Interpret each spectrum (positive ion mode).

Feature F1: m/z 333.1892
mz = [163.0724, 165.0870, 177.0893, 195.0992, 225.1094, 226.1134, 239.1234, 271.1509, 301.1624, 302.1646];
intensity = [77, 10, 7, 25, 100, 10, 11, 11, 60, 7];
annotation = ["", "C5H13N2O4+", "", "C9H13N3O2+•", "C10H15N3O3+•", "", "C9H15N6O2+ loss of C3H10O3", "C10H19N6O3+ loss of C2H6O2", "C11H21N6O4+ loss of CH4O", ""]
Call: Ion C12H25N6O5+, likely [M+H]+ of C12H24N6O5; structure open. Retention 180 s.
Possible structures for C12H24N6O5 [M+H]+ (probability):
- COCN(COC)c1nc(NCO)nc(N(COC)COC)n1: 0.47
- COCNc1nc(N(CO)COC)nc(N(COC)COC)n1: 0.30
- none of these: 0.23

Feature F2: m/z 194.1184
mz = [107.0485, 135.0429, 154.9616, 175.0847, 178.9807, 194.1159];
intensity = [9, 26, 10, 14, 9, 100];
annotation = ["C7H7O+ loss of C4H9NO", "C8H7O2+ loss of C3H9N", "", "", "", "precursor"]
Call: The ion is C11H16NO2+. Retention 382 s.

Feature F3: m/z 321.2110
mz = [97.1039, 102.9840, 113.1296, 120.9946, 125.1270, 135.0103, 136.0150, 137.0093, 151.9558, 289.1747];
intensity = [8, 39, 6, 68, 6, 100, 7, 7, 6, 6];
annotation = ["", "C3H3O2S+", "", "C3H5O3S+", "", "C4H7O3S+", "", "", "", ""]
Call: Ion C16H33O4S+, likely [M+H]+ of C16H32O4S; structure open. Retention 424 s.

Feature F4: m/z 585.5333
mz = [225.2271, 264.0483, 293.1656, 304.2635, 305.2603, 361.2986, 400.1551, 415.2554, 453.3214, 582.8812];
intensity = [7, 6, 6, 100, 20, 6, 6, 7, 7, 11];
annotation = ["", "", "", "C20H34NO+", "C19H33N2O+", "", "", "", "", ""]
Call: The ion is C36H70N2NaO2+. Another ion of the same compound would help confirm this. Retention 434 s.

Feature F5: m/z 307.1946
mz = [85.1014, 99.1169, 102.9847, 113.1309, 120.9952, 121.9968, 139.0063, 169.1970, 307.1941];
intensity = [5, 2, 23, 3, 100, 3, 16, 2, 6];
annotation = ["C6H13+", "", "C3H3O2S+", "", "C3H5O3S+", "", "C3H7O4S+", "", "precursor"]
Call: Ion C15H31O4S+, likely [M+H]+ of C15H30O4S; structure open. Retention 453 s.

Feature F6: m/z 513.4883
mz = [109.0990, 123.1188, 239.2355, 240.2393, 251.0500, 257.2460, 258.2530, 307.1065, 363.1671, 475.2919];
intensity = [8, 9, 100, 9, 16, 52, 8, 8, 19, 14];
annotation = ["", "", "C16H31O+", "", "", "C16H33O2+", "", "", "", ""]
Call: The ion is C32H65O4+. Retention 454 s.

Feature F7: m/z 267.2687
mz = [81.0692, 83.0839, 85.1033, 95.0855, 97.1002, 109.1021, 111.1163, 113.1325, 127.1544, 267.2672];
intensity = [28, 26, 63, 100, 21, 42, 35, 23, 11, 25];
annotation = ["C6H9+", "", "", "C7H11+", "C7H13+", "C8H13+", "C8H15+", "C8H17+", "", "precursor"]
Call: The ion is C18H35O+. Retention 485 s.
Possible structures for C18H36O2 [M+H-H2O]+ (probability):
- stearic acid, CCCCCCCCCCCCCCCCCC(=O)O: 0.10
- none of these: 0.90

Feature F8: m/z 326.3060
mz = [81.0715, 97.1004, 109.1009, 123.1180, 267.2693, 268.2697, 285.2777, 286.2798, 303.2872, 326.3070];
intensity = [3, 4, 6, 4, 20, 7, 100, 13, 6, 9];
annotation = ["", "C7H13+", "C8H13+", "", "C18H35O+ loss of C2H5NO", "", "C18H37O2+ loss of C2H3N", "", "", "precursor"]
Call: The ion is C20H40NO2+. Retention 487 s.

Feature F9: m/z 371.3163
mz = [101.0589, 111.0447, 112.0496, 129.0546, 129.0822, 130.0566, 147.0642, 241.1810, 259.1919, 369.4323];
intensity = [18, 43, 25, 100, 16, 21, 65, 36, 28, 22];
annotation = ["C5H9O2+", "C6H7O2+", "", "C6H9O3+", "", "", "C6H11O4+", "C14H25O3+", "C14H27O4+", ""]
Call: The ion is C22H43O4+. Retention 492 s.

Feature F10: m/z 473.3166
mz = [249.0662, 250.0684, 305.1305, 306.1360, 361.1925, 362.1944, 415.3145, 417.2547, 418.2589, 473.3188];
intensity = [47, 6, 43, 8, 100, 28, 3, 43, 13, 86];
annotation = ["C13H14O3P+", "", "C17H22O3P+", "", "C21H30O3P+", "", "", "C25H38O3P+ loss of C4H8", "", "precursor"]
Call: Ion C29H46O3P+, likely [M+H]+ of C29H45O3P; structure open. Likely class: Benzene and substituted derivatives. Retention 493 s.
Possible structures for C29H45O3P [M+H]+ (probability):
- CC(C)(C)c1ccc(OP(C)(=O)Oc2ccc(C(C)(C)C)cc2C(C)(C)C)c(C(C)(C)C)c1: 0.25
- bis(2,4-ditert-butylphenyl) methyl phosphite, COP(Oc1ccc(C(C)(C)C)cc1C(C)(C)C)Oc1ccc(C(C)(C)C)cc1C(C)(C)C: 0.14
- Cc1cc(C(C)(C)C)c(OP(O)Oc2ccc(C(C)(C)C)cc2C(C)(C)C)c(C(C)(C)C)c1: 0.11
- none of these: 0.50

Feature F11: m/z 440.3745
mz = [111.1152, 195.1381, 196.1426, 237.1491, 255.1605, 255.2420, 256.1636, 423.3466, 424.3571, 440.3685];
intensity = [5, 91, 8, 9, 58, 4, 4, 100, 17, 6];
annotation = ["", "C12H19O2+", "", "C14H21O3+", "C14H23O4+", "", "", "C26H47O4+ loss of NH3", "", "precursor"]
Call: The ion is C26H50NO4+. Retention 501 s.

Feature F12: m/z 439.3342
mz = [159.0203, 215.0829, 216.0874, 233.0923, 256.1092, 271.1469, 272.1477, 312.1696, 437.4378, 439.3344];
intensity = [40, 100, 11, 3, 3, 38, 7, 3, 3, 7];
annotation = ["C6H8O3P+", "C10H16O3P+", "", "", "", "C14H24O3P+", "", "", "", "precursor"]
Call: Ion C26H48O3P+, likely [M+H]+ of C26H47O3P; structure open. Likely class: Benzene and substituted derivatives. Retention 526 s.
Possible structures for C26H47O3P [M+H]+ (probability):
- (2,4-ditert-butylphenyl) dodecyl hydrogen phosphite, CCCCCCCCCCCCOP(O)Oc1ccc(C(C)(C)C)cc1C(C)(C)C: 0.46
- [dodecoxy(octoxy)phosphoryl]benzene, CCCCCCCCCCCCOP(=O)(OCCCCCCCC)c1ccccc1: 0.04
- none of these: 0.50

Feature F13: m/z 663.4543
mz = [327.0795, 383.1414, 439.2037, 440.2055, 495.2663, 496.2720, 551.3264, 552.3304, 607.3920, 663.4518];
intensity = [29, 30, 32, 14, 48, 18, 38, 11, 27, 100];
annotation = ["", "C22H24O4P+", "C26H32O4P+", "", "C30H40O4P+", "", "C34H48O4P+", "", "C38H56O4P+ loss of C4H8", "precursor"]
Call: Tris(2,4-di-tert-butylphenyl)phosphate, C42H63O4P, [M+H]+, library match (level 2). SMILES CC(C)(C)c1ccc(OP(=O)(Oc2ccc(C(C)(C)C)cc2C(C)(C)C)Oc2ccc(C(C)(C)C)cc2C(C)(C)C)c(C(C)(C)C)c1. (Organic phosphoric acids and derivatives). Retention 589 s.

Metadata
Sample origin: Homo sapiens
Instrument: maXis
Preparation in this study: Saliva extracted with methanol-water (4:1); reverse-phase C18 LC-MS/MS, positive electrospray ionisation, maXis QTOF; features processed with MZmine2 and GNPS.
Method: C18 reverse phase, ESI positive, maXis
Material: saliva
Dentition stage: Mixed
Extract: methanol-water (4:1)
Clinical group: healthy, caries free
Project: Children Saliva
Keywords: Saliva Childhood Caries Health
MassIVE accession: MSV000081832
